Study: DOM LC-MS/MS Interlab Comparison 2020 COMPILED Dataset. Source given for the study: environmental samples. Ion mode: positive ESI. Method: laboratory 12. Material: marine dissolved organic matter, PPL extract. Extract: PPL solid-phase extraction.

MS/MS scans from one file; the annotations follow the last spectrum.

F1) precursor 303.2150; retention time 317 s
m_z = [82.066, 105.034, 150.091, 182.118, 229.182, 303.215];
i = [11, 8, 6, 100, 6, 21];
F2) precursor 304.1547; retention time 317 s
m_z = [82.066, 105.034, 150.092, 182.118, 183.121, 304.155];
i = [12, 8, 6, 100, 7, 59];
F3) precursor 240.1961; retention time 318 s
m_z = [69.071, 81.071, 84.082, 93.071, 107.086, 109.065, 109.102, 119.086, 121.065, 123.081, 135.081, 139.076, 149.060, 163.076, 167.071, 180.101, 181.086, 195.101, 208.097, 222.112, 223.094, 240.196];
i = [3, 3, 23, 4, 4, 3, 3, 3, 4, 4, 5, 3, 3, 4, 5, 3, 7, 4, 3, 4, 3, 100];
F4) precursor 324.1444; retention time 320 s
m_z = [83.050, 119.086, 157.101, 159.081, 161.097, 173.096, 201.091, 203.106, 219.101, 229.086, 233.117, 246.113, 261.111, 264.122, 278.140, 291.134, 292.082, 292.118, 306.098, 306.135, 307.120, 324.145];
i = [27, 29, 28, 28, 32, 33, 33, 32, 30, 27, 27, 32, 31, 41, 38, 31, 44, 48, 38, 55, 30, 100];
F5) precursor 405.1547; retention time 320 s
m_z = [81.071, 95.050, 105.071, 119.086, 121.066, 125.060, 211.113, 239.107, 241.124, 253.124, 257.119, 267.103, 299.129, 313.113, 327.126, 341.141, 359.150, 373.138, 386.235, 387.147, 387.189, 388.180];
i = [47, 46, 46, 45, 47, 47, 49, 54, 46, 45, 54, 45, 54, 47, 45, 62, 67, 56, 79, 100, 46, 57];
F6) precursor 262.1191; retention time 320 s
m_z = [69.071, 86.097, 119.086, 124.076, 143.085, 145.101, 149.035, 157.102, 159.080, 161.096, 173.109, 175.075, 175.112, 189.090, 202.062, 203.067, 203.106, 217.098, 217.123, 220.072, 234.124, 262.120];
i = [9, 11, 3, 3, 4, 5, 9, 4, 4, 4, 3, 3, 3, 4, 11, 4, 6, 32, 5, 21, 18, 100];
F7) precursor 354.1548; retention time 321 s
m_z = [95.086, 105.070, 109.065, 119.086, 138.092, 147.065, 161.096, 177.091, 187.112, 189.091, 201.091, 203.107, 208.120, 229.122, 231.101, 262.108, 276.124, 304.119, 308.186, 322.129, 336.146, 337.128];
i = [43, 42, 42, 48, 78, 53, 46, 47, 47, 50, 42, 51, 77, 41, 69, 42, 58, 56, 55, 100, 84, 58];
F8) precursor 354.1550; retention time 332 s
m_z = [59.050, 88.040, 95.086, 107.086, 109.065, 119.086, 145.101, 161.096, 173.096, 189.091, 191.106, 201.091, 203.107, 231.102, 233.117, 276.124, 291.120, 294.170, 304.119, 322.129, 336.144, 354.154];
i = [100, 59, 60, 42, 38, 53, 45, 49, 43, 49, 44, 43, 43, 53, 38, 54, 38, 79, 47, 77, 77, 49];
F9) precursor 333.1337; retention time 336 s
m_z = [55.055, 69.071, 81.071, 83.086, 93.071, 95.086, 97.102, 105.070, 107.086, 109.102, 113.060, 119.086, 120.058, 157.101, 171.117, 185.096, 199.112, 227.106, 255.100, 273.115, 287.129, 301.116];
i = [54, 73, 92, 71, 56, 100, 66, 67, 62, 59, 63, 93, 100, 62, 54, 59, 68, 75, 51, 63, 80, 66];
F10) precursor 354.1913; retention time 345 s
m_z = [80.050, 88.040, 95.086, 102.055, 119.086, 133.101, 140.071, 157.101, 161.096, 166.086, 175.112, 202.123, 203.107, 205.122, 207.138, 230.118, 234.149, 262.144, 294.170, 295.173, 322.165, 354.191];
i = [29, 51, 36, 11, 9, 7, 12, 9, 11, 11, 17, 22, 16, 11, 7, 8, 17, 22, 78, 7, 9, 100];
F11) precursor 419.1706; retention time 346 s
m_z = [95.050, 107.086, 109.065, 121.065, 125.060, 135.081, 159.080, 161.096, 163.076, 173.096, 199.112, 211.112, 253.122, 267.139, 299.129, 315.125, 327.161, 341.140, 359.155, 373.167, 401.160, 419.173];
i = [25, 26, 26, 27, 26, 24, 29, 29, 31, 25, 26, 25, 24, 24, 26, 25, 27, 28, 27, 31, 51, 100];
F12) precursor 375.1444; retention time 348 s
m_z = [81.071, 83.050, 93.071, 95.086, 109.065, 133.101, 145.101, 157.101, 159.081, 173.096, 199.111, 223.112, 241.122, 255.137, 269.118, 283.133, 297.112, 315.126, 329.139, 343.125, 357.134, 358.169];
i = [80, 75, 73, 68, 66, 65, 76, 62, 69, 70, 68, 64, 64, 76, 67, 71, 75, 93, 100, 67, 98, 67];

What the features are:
F1 (303.2150): Not annotated.
F2 (304.1547): [M+H]+ of Cocaine (C17H21NO4); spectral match. C1(C(=O)OC)C(OC(=O)c2ccccc2)CC2CCC1N2C.
Fragment ions: 82.066 C5H8N+; 105.034 C7H5O+ benzoyl; 150.092 C9H12NO+; 182.118 C10H16NO2+ (*C1CC2CCC(C1C(=O)OC)N2C); 304.155 C17H22NO4+ (precursor)
F3 (240.1961): Composition C14H26NO2+; not identified further.
Fragment ions: 69.071 C5H9+; 81.071 C6H9+; 84.082 C5H10N+; 93.071 C7H9+; 107.086 C8H11+; 109.065 C7H9O+; 109.102 C8H13+; 119.086 C9H11+; 121.065 C8H9O+; 139.076 C8H11O2+; 240.196 C14H26NO2+ (precursor)
F4 (324.1444): Composition C16H22NO6+; not identified further. (p = 1.00).
Fragment ions: 83.050 C5H7O+; 119.086 C9H11+; 157.101 C12H13+; 159.081 C11H11O+; 161.097 C11H13O+; 173.096 C12H13O+; 201.091 C13H13O2+; 203.106 C13H15O2+; 229.086 C14H13O3+; 246.113 C14H16NO3+; 278.140 C15H20NO4+; 292.118 C15H18NO5+; 306.135 C16H20NO5+; 307.120 C16H19O6+; 324.145 C16H22NO6+ (precursor)
F5 (405.1547): Likely formula C21H24O8 ([M+H]+, ion C21H25O8+).
Fragment ions: 81.071 C6H9+; 95.050 C6H7O+; 105.071 C8H9+; 119.086 C9H11+; 121.066 C8H9O+; 125.060 C7H9O2+; 211.113 C15H15O+; 239.107 C16H15O2+; 241.124 C16H17O2+; 253.124 C17H17O2+; 257.119 C16H17O3+; 267.103 C17H15O3+; 299.129 C18H19O4+; 341.141 C20H21O5+; 359.150 C20H23O6+; 387.147 C21H23O7+
F6 (262.1191): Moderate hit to Imazapyr, C(=O)(O)c1cccnc1C1=NC(C)(C(C)C)C(=O)N1; C13H15N3O3 as [M+H]+. The formula is firmer than the structure.
Fragment ions: 69.071 C5H9+; 86.097 C5H12N+; 149.035 C7H5N2O2+; 202.062 C10H8N3O2+; 217.098 C12H13N2O2+; 220.072 C10H10N3O3+; 234.124 C12H16N3O2+; 262.120 C13H16N3O3+ (precursor)
F7 (354.1548): Composition C17H24NO7+; not identified further.
Fragment ions: 95.086 C7H11+; 105.070 C8H9+; 109.065 C7H9O+; 119.086 C9H11+; 147.065 C6H11O4+; 161.096 C11H13O+; 177.091 C11H13O2+; 187.112 C13H15O+; 189.091 C12H13O2+; 201.091 C13H13O2+; 203.107 C13H15O2+; 208.120 C8H18NO5+; 229.122 C15H17O2+; 231.101 C14H15O3+; 262.108 C14H16NO4+; 276.124 C15H18NO4+; 304.119 C16H18NO5+; 322.129 C16H20NO6+; 336.146 C17H22NO6+; 337.128 C17H21O7+
F8 (354.1550): Composition C17H24NO7+; not identified further.
Fragment ions: 59.050 C3H7O+; 88.040 C3H6NO2+; 95.086 C7H11+; 107.086 C8H11+; 109.065 C7H9O+; 119.086 C9H11+; 145.101 C11H13+; 161.096 C11H13O+; 173.096 C12H13O+; 189.091 C12H13O2+; 191.106 C12H15O2+; 201.091 C13H13O2+; 203.107 C13H15O2+; 231.102 C14H15O3+; 276.124 C15H18NO4+; 304.119 C16H18NO5+; 322.129 C16H20NO6+; 336.144 C17H22NO6+; 354.154 C17H24NO7+ (precursor)
F9 (333.1337): Composition C18H21O6+; not identified further.
Fragment ions: 55.055 C4H7+; 69.071 C5H9+; 81.071 C6H9+; 83.086 C6H11+; 93.071 C7H9+; 95.086 C7H11+; 97.102 C7H13+; 105.070 C8H9+; 107.086 C8H11+; 109.102 C8H13+; 113.060 C6H9O2+; 119.086 C9H11+; 120.058 C8H8O+•; 157.101 C12H13+; 171.117 C13H15+; 185.096 C13H13O+; 199.112 C14H15O+; 287.129 C17H19O4+
F10 (354.1913): Likely formula C18H27NO6 ([M+H]+, ion C18H28NO6+).
Chance of each structure for C18H27NO6 [M+H]+: COC(=O)CC1C(C(C)=CC=CC(C)C(=O)OC)CNC1C(=O)OC (in silico), p=0.14; not listed, p=0.86
Fragment ions: 80.050 C5H6N+; 88.040 C3H6NO2+; 95.086 C7H11+; 102.055 C4H8NO2+; 119.086 C9H11+; 140.071 C7H10NO2+; 157.101 C12H13+; 161.096 C11H13O+; 166.086 C9H12NO2+; 175.112 C12H15O+; 202.123 C13H16NO+; 203.107 C13H15O2+; 205.122 C13H17O2+; 207.138 C13H19O2+; 234.149 C14H20NO2+; 262.144 C15H20NO3+; 294.170 C16H24NO4+; 322.165 C17H24NO5+; 354.191 C18H28NO6+ (precursor)
F11 (419.1706): Composition C22H27O8+; not identified further.
Fragment ions: 95.050 C6H7O+; 107.086 C8H11+; 109.065 C7H9O+; 121.065 C8H9O+; 125.060 C7H9O2+; 135.081 C9H11O+; 159.080 C11H11O+; 161.096 C11H13O+; 163.076 C10H11O2+; 173.096 C12H13O+; 199.112 C14H15O+; 211.112 C15H15O+; 253.122 C17H17O2+; 267.139 C18H19O2+; 299.129 C18H19O4+; 315.125 C18H19O5+; 327.161 C20H23O4+; 341.140 C20H21O5+; 373.167 C21H25O6+; 401.160 C22H25O7+; 419.173 C22H27O8+ (precursor)
F12 (375.1444): Likely formula C20H22O7 ([M+H]+, ion C20H23O7+). (p = 0.94).
Fragment ions: 81.071 C6H9+; 83.050 C5H7O+; 93.071 C7H9+; 95.086 C7H11+; 109.065 C7H9O+; 145.101 C11H13+; 157.101 C12H13+; 159.081 C11H11O+; 173.096 C12H13O+; 223.112 C16H15O+; 241.122 C16H17O2+; 269.118 C17H17O3+; 283.133 C18H19O3+; 297.112 C18H17O4+; 315.126 C18H19O5+; 329.139 C19H21O5+; 357.134 C20H21O6+
